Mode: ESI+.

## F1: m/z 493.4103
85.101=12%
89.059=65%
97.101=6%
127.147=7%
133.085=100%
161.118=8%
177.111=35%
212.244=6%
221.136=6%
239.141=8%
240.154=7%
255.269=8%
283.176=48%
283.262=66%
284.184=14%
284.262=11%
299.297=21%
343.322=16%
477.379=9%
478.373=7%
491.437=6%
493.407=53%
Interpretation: C27H57O7+; most likely C27H56O7 as [M+H]+. No structure assigned. Likely class: Organooxygen compounds. RT 7.6 min.
Structure candidates for C27H56O7 [M+H]+, most likely first: CCCCCCCCCCCCCCCOCCOCCOCCOCCOCCOCCO 0.45; something else 0.55
Fragment ions: 85.101 = C6H13+; 97.101 = C7H13+; 255.269 = C17H35O+; 283.176 = C12H27O7+; 477.379 = C26H53O7+ (CH4 lost); 493.407 = C27H57O7+ (precursor)

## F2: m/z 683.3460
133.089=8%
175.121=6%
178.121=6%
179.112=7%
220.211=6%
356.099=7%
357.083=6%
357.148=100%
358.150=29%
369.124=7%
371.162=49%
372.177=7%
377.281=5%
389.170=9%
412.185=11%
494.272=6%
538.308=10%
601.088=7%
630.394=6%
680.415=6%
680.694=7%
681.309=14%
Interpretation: Formula only (level 4): C37H43FN8O4, [M+H]+. RT 5.5 min.
Fragment ions: 175.121 = C11H15N2+; 412.185 = C23H22N7O+

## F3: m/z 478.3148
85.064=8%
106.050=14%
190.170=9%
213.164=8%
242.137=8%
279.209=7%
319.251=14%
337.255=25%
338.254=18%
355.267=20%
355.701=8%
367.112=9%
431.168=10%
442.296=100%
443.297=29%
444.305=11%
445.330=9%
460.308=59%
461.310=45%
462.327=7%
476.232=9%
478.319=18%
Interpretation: Composition C27H44NO6+; not identified further. RT 4.6 min.
Structure candidates for C27H43NO6 [M+H]+, most likely first: 7-oxoserinolithocholic acid, CC(CCC(=O)NC(CO)C(=O)O)C1CCC2C3C(=O)CC4CC(O)CCC4(C)C3CCC12C 0.10; something else 0.90
Fragment ions: 85.064 = C5H9O+; 106.050 = C3H8NO3+; 213.164 = C16H21+; 242.137 = C12H20NO4+; 319.251 = C20H33NO2+•; 338.254 = C16H36NO6+; 442.296 = C27H40NO4+ (2 H2O lost); 460.308 = C27H42NO5+ (H2O lost); 461.310 = C27H43NO5+•; 478.319 = C27H44NO6+ (precursor)

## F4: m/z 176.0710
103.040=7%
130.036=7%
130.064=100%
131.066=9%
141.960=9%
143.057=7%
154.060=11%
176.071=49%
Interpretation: C10H10NO2+; most likely C10H9NO2 as [M+H]+. No structure assigned. RT 3.1 min.
Structure candidates for C10H9NO2 [M+H]+, most likely first: Indole-3-acetic acid, O=C(O)Cc1c[nH]c2ccccc12 0.35; something else 0.65
Fragment ions: 130.064 = C9H8N+ (CH2O2 lost); 176.071 = C10H10NO2+ (precursor)

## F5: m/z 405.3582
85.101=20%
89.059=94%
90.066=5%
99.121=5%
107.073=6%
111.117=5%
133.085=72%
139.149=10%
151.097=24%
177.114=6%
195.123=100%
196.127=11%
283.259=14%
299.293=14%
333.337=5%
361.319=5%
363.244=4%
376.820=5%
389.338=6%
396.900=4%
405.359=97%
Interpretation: Composition C23H49O5+; not identified further. Likely class: Organooxygen compounds. RT 7.6 min.
Fragment ions: 85.101 = C6H13+; 111.117 = C8H15+; 139.149 = C10H19+; 151.097 = C6H15O4+; 195.123 = C8H19O5+; 299.293 = C19H39O2+; 405.359 = C23H49O5+ (precursor)

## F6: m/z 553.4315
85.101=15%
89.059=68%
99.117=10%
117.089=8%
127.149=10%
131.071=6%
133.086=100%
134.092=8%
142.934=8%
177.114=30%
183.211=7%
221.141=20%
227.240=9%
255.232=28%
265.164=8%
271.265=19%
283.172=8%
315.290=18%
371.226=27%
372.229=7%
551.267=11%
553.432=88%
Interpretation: C29H61O9+; most likely C29H60O9 as [M+H]+. No structure assigned. RT 6.9 min.
Structure candidates for C29H60O9 [M+H]+, most likely first: CCCCCCCCCCCCCOCCOCCOCCOCCOCCOCCOCCOCCO 0.23; something else 0.77
Fragment ions: 85.101 = C6H13+; 89.059 = C4H9O2+; 99.117 = C7H15+; 127.149 = C9H19+; 131.071 = C6H11O3+; 183.211 = C13H27+; 255.232 = C16H31O2+; 265.164 = C12H25O6+; 315.290 = C19H39O3+; 371.226 = C16H35O9+; 553.432 = C29H61O9+ (precursor)

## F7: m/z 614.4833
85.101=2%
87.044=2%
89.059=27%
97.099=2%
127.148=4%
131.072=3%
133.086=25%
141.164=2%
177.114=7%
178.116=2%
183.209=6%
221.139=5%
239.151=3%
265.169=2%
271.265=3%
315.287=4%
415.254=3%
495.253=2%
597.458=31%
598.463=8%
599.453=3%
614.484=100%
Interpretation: Composition C31H68NO10+; not identified further. Likely class: Organooxygen compounds. RT 6.9 min.
Fragment ions: 85.101 = C6H13+; 87.044 = C4H7O2+; 89.059 = C4H9O2+; 127.148 = C9H19+; 141.164 = C10H21+; 183.209 = C13H27+; 221.139 = C10H21O5+; 315.287 = C19H39O3+; 415.254 = C18H39O10+; 597.458 = C31H65O10+ (NH3 lost); 614.484 = C31H68NO10+ (precursor)

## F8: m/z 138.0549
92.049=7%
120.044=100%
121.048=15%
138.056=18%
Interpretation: Composition C7H8NO2+; not identified further. RT 2.1 min.
Fragment ions: 92.049 = C6H6N+ (CH2O2 lost); 120.044 = C7H6NO+ (H2O lost); 138.056 = C7H8NO2+ (precursor)

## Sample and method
Source: Homo sapiens
MS platform: maXis
Study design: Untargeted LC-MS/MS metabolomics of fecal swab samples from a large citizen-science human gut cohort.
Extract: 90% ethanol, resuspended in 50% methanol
Clinical group: unhealthy (not otherwise specified)
Material: feces
Dataset: AmericanGut3K dataset
Keywords: Fecal
